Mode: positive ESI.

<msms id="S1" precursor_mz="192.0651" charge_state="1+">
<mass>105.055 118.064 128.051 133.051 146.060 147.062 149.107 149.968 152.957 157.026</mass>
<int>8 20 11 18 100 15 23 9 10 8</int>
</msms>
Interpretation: Likely formula C10H9NO3 ([M+H]+, ion C10H10NO3+). Retention time: 2.1 min.
Peaks:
- 118.064: C8H8N+
- 133.051: C8H7NO+•
- 146.060: C9H8NO+

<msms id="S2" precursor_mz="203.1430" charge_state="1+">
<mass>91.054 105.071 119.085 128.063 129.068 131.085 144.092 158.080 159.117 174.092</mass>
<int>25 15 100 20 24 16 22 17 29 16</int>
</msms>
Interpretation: Likely formula C14H18O ([M+H]+, ion C14H19O+). Retention time: 3.3 min.
Chance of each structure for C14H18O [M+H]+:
- Jasminaldehyde, CCCCCC(C=O)=Cc1ccccc1: 0.47
- not listed: 0.53
Peaks:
- 91.054: C7H7+
- 119.085: C9H11+
- 131.085: C10H11+
- 144.092: C11H12+•
- 159.117: C12H15+

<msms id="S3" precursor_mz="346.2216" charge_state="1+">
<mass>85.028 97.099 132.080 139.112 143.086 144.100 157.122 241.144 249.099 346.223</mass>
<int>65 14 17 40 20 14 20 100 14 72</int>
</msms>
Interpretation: [M+H]+ of CAR 10:1;O2, C17H31NO6 (rule-based lipid annotation). Retention time: 3.4 min.
Peaks:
- 85.028: C4H5O2+
- 132.080: C9H10N+
- 139.112: C9H15O+
- 143.086: C11H11+
- 144.100: C7H14NO2+
- 157.122: C9H17O2+
- 241.144: C13H21O4+
- 346.223: C17H32NO6+ precursor

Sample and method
Species: Mus musculus
Instrument: maXis
Study design: Fecal metabolomics of young male mice given human milk oligosaccharides or related oligosaccharides (2FL, 3SL, 6SL, GOS, pooled HMO) in drinking water. Feces were sampled before, during and after treatment to follow the metabolic effect over time.
Sample metadata: material: feces; treatment: 6SL in drinking water; method: C18 reverse phase, positive ESI LC-MS/MS; treatment stage: Treatment; time: day of treatment: d7
Tags: Metabolomics
Repository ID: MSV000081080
